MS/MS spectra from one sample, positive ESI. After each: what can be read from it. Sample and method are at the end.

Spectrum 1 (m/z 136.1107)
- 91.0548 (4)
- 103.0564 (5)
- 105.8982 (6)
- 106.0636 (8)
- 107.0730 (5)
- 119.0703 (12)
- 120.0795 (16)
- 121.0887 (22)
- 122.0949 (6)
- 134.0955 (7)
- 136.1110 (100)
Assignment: The ion is C9H14N+. Estimated probability 0.92. Retention 657 s.
Annotated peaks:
- 136.1110: C9H14N+ (precursor)
- 120.0795: C8H10N+ (loss of CH4)
- 106.0636: C7H8N+ (loss of C2H6)
- 91.0548: C7H7+ (loss of C2H7N)

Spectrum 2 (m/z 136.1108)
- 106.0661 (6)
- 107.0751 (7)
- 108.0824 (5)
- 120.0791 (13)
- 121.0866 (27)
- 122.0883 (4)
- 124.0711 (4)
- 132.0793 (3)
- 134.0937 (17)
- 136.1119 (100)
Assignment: The ion is C9H14N+. Estimated probability 0.92. Retention 752 s.
Annotated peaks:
- 136.1119: C9H14N+ (precursor)
- 120.0791: C8H10N+ (loss of CH4)
- 108.0824: C7H10N+ (loss of C2H4)
- 106.0661: C7H8N+ (loss of C2H6)

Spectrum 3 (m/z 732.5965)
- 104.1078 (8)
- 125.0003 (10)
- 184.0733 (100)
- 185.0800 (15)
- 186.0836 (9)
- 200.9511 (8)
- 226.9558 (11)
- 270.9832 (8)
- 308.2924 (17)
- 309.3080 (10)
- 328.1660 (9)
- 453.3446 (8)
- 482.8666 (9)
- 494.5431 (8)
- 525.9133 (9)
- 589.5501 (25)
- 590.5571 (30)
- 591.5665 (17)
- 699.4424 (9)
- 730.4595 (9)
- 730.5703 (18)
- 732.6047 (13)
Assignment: Level 3: PC O-33:1 | C41H82NO7P | [M+H]+. Sum composition; the individual chains are not resolved. Retention 762 s.
Annotated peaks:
- 591.5665: C39H75O3+
- 590.5571: C35H77NO3P+
- 308.2924: C20H38NO+
- 185.0800: C9H13O4+
- 125.0003: C2H6O4P+
- 104.1078: C5H14NO+

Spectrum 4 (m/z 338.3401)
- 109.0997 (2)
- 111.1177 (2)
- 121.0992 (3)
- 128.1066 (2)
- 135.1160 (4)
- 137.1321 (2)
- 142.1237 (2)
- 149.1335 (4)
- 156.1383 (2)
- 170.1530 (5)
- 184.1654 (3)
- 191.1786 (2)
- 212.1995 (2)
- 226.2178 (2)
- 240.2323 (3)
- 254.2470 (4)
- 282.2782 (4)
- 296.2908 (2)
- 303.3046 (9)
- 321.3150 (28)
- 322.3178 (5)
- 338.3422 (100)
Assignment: Level 3: C22H43NO | [M+H]+ | FA 22:1 amide or isomer. Compound class: fatty acid amide. Retention 794 s.
Annotated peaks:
- 338.3422: C22H44NO+ (precursor)
- 321.3150: C22H41O+ (loss of NH3)
- 303.3046: C22H39+ (loss of H2O + NH3)
- 296.2908: C19H38NO+ (loss of C3H6)
- 282.2782: C18H36NO+ (loss of C4H8)
- 254.2470: C16H32NO+ (loss of C6H12)
- 240.2323: C15H30NO+ (loss of C7H14)
- 226.2178: C14H28NO+
- 212.1995: C13H26NO+
- 170.1530: C10H20NO+
- 156.1383: C9H18NO+
- 149.1335: C11H17+
- 142.1237: C8H16NO+
- 137.1321: C10H17+
- 135.1160: C10H15+
- 128.1066: C7H14NO+
- 121.0992: C9H13+
- 111.1177: C8H15+
- 109.0997: C8H13+

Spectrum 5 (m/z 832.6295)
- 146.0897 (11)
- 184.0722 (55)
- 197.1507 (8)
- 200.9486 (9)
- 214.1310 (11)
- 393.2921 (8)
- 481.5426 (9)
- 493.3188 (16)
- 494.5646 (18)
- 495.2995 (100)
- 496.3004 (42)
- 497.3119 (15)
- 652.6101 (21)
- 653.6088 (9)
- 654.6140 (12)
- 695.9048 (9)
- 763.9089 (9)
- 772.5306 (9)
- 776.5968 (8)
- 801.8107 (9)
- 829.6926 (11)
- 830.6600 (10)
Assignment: Precursor ion composition C49H87NO7P+; no structure assigned. Retention 798 s.
Annotated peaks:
- 776.5968: C46H83NO6P+ (loss of C3H4O)
- 494.5646: C34H72N+
- 184.0722: C5H15NO4P+

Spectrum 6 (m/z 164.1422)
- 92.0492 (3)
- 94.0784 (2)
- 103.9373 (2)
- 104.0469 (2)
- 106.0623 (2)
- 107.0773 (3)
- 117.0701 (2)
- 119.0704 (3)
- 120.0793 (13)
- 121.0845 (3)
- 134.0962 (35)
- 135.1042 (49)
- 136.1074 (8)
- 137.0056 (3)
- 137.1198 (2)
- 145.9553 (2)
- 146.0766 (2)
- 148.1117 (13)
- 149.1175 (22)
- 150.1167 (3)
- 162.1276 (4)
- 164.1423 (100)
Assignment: Likely formula C11H17N ([M+H]+, ion C11H18N+). Likely class: Pyridines and derivatives. Estimated probability 0.98. Retention 805 s.
Annotated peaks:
- 164.1423: C11H18N+ (precursor)
- 148.1117: C10H14N+ (loss of CH4)
- 134.0962: C9H12N+ (loss of C2H6)
- 120.0793: C8H10N+ (loss of C3H8)
- 92.0492: C6H6N+ (loss of C5H12)

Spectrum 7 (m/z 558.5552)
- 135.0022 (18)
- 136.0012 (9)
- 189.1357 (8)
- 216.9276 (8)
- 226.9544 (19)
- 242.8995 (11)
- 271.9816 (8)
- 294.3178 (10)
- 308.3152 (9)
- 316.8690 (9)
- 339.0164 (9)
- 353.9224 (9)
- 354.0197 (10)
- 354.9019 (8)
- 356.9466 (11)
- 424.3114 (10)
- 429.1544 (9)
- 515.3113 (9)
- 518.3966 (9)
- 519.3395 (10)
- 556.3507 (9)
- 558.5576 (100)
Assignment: Unknown. Retention 826 s.

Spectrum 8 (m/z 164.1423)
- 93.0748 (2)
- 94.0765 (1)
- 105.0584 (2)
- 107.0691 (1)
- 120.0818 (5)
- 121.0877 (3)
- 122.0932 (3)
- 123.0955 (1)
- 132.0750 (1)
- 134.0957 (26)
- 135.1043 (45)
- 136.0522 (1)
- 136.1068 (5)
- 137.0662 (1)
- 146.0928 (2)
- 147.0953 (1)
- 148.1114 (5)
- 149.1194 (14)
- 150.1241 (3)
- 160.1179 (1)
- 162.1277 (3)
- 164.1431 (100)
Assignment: Likely formula C11H17N ([M+H]+, ion C11H18N+). Likely class: Pyridines and derivatives. Estimated probability 0.99. Retention 870 s.
Annotated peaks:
- 164.1431: C11H18N+ (precursor)
- 148.1114: C10H14N+ (loss of CH4)
- 134.0957: C9H12N+ (loss of C2H6)
- 120.0818: C8H10N+ (loss of C3H8)

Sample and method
Source given for the study: mixed oral bacterial isolates
Instrument: maXis
Material: biofilm extract
Study: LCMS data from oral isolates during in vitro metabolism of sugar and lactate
